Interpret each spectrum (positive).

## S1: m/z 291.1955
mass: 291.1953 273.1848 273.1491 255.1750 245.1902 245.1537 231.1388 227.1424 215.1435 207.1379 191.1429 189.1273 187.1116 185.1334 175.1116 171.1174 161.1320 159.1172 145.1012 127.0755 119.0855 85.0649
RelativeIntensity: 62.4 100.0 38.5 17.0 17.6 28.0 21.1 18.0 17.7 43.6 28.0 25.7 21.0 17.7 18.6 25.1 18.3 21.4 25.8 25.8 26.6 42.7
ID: Composition C18H27O3+; not identified further. Eluted at 6.8 min.
Annotated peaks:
- 85.0649 = C5H9O+
- 119.0855 = C9H11+
- 127.0755 = C7H11O2+
- 145.1012 = C11H13+
- 159.1172 = C12H15+
- 161.1320 = C12H17+
- 171.1174 = C13H15+
- 175.1116 = C12H15O+
- 185.1334 = C14H17+
- 187.1116 = C13H15O+
- 189.1273 = C13H17O+
- 191.1429 = C13H19O+
- 207.1379 = C13H19O2+ (C5H8O lost)
- 215.1435 = C15H19O+ (C3H8O2 lost)
- 227.1424 = C16H19O+ (C2H8O2 lost)
- 231.1388 = C15H19O2+ (C3H8O lost)
- 245.1537 = C16H21O2+ (C2H6O lost)
- 245.1902 = C17H25O+ (CH2O2 lost)
- 255.1750 = C18H23O+ (2 H2O lost)
- 273.1848 = C18H25O2+ (H2O lost)
- 291.1953 = C18H27O3+ precursor

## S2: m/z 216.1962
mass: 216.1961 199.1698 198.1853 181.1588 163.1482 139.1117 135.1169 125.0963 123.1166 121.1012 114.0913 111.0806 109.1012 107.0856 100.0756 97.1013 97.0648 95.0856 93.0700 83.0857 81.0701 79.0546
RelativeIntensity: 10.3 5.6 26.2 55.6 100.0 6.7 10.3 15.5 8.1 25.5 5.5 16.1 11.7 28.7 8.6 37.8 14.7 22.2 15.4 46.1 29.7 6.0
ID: Composition C12H26NO2+; not identified further. Eluted at 6.8 min.
Annotated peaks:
- 79.0546 = C6H7+
- 81.0701 = C6H9+
- 83.0857 = C6H11+
- 93.0700 = C7H9+
- 95.0856 = C7H11+
- 97.0648 = C6H9O+
- 97.1013 = C7H13+
- 100.0756 = C5H10NO+
- 107.0856 = C8H11+
- 109.1012 = C8H13+
- 111.0806 = C7H11O+
- 114.0913 = C6H12NO+
- 121.1012 = C9H13+ (C3H13NO2 lost)
- 123.1166 = C9H15+ (C3H11NO2 lost)
- 135.1169 = C10H15+ (C2H11NO2 lost)
- 139.1117 = C9H15O+ (C3H11NO lost)
- 163.1482 = C12H19+ (2 H2O + NH3 lost)
- 181.1588 = C12H21O+ (H2O + NH3 lost)
- 198.1853 = C12H24NO+ (H2O lost)
- 199.1698 = C12H23O2+ (NH3 lost)
- 216.1961 = C12H26NO2+ precursor

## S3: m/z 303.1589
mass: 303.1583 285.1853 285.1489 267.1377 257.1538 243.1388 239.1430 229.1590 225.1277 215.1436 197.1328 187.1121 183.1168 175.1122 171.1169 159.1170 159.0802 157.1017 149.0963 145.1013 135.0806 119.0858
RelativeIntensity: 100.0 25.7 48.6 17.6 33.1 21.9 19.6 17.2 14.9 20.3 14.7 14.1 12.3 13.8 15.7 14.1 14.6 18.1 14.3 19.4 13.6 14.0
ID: Composition C18H23O4+; not identified further. Eluted at 6.9 min.
Annotated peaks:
- 119.0858 = C9H11+
- 135.0806 = C9H11O+
- 145.1013 = C11H13+
- 149.0963 = C10H13O+
- 157.1017 = C12H13+
- 159.0802 = C11H11O+
- 159.1170 = C12H15+
- 171.1169 = C13H15+
- 175.1122 = C12H15O+
- 183.1168 = C14H15+
- 187.1121 = C13H15O+
- 197.1328 = C15H17+
- 215.1436 = C15H19O+ (C3H4O3 lost)
- 225.1277 = C16H17O+ (C2H6O3 lost)
- 229.1590 = C16H21O+ (C2H2O3 lost)
- 239.1430 = C17H19O+ (CH2O2 + H2O lost)
- 243.1388 = C16H19O2+ (C2H4O2 lost)
- 257.1538 = C17H21O2+ (CH2O2 lost)
- 267.1377 = C18H19O2+ (2 H2O lost)
- 285.1489 = C18H21O3+ (H2O lost)
- 303.1583 = C18H23O4+ precursor

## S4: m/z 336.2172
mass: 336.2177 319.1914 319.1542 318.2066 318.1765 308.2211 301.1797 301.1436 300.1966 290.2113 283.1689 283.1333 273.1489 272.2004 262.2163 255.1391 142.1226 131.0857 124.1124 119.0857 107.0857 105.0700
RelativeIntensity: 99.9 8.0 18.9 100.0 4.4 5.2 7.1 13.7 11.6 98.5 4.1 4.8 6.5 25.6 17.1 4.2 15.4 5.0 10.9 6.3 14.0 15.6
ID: Composition C19H30NO4+; not identified further. Eluted at 6.8 min.
Annotated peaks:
- 105.0700 = C8H9+
- 107.0857 = C8H11+
- 119.0857 = C9H11+
- 124.1124 = C8H14N+
- 131.0857 = C10H11+
- 142.1226 = C8H16NO+
- 255.1391 = C17H19O2+ (C2H11NO2 lost)
- 262.2163 = C17H28NO+ (C2H2O3 lost)
- 272.2004 = C18H26NO+ (CH2O2 + H2O lost)
- 273.1489 = C17H21O3+ (C2H9NO lost)
- 283.1689 = C19H23O2+ (2 H2O + NH3 lost)
- 290.2113 = C18H28NO2+ (CH2O2 lost)
- 300.1966 = C19H26NO2+ (2 H2O lost)
- 301.1797 = C19H25O3+ (H2O + NH3 lost)
- 308.2211 = C18H30NO3+ (CO lost)
- 318.2066 = C19H28NO3+ (H2O lost)
- 319.1914 = C19H27O4+ (NH3 lost)
- 336.2177 = C19H30NO4+ precursor

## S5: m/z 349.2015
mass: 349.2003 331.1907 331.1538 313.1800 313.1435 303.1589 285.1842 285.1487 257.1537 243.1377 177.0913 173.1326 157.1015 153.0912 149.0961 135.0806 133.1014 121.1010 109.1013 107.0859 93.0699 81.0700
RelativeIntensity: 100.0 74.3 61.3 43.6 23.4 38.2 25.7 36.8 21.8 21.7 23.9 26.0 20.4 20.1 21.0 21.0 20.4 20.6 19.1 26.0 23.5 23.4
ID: Composition C20H29O5+; not identified further. Eluted at 6.9 min.
Annotated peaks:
- 81.0700 = C6H9+
- 93.0699 = C7H9+
- 107.0859 = C8H11+
- 109.1013 = C8H13+
- 121.1010 = C9H13+
- 133.1014 = C10H13+
- 135.0806 = C9H11O+
- 149.0961 = C10H13O+
- 153.0912 = C9H13O2+
- 157.1015 = C12H13+
- 173.1326 = C13H17+
- 177.0913 = C11H13O2+
- 243.1377 = C16H19O2+
- 257.1537 = C17H21O2+ (C3H8O3 lost)
- 285.1487 = C18H21O3+ (C2H8O2 lost)
- 285.1842 = C19H25O2+ (CH2O2 + H2O lost)
- 303.1589 = C18H23O4+ (C2H6O lost)
- 313.1800 = C20H25O3+ (2 H2O lost)
- 331.1907 = C20H27O4+ (H2O lost)
- 349.2003 = C20H29O5+ precursor

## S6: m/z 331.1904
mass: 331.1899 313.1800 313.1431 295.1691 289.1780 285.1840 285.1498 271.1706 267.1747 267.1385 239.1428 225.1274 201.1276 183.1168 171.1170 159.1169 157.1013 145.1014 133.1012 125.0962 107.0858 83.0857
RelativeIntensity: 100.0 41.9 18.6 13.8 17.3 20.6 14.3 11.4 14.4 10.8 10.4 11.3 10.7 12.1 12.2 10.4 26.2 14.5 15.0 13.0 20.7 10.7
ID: Composition C20H27O4+; not identified further. Eluted at 6.8 min.
Annotated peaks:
- 83.0857 = C6H11+
- 107.0858 = C8H11+
- 125.0962 = C8H13O+
- 133.1012 = C10H13+
- 145.1014 = C11H13+
- 157.1013 = C12H13+
- 159.1169 = C12H15+
- 171.1170 = C13H15+
- 183.1168 = C14H15+
- 201.1276 = C14H17O+
- 225.1274 = C16H17O+
- 239.1428 = C17H19O+ (C3H8O3 lost)
- 267.1385 = C18H19O2+ (C2H8O2 lost)
- 267.1747 = C19H23O+ (CH2O2 + H2O lost)
- 285.1498 = C18H21O3+ (C2H6O lost)
- 285.1840 = C19H25O2+ (CH2O2 lost)
- 295.1691 = C20H23O2+ (2 H2O lost)
- 313.1800 = C20H25O3+ (H2O lost)
- 331.1899 = C20H27O4+ precursor

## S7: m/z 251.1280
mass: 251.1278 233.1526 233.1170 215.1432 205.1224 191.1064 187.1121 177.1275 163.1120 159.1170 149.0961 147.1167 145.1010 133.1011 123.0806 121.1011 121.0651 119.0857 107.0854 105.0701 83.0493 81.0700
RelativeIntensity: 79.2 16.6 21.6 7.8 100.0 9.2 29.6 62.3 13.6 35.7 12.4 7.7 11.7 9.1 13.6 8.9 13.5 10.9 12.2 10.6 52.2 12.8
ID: Likely formula C14H18O4 ([M+H]+, ion C14H19O4+). Eluted at 6.9 min.
Annotated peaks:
- 81.0700 = C6H9+
- 83.0493 = C5H7O+
- 105.0701 = C8H9+
- 107.0854 = C8H11+
- 119.0857 = C9H11+
- 121.0651 = C8H9O+
- 121.1011 = C9H13+
- 123.0806 = C8H11O+
- 133.1011 = C10H13+
- 145.1010 = C11H13+
- 147.1167 = C11H15+
- 149.0961 = C10H13O+
- 159.1170 = C12H15+ (C2H4O4 lost)
- 163.1120 = C11H15O+ (C3H4O3 lost)
- 177.1275 = C12H17O+ (C2H2O3 lost)
- 187.1121 = C13H15O+ (CH2O2 + H2O lost)
- 191.1064 = C12H15O2+ (C2H4O2 lost)
- 205.1224 = C13H17O2+ (CH2O2 lost)
- 233.1170 = C14H17O3+ (H2O lost)
- 251.1278 = C14H19O4+ precursor

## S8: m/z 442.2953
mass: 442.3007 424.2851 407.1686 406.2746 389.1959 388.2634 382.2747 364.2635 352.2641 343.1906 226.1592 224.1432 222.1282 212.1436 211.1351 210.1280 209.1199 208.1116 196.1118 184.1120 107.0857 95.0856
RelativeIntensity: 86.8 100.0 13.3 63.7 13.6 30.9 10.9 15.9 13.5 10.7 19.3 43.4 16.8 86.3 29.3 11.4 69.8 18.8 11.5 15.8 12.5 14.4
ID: Not annotated. Eluted at 6.8 min.

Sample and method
Source given for the study: environmental samples
Instrument: Q Exactive
Extract: solid phase extraction (PPL), methanol
Method: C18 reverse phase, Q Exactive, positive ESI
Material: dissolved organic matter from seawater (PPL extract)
Data set: Lab ETNP 2017 and 2018
Tags: DOM, marine metabolomes
Repository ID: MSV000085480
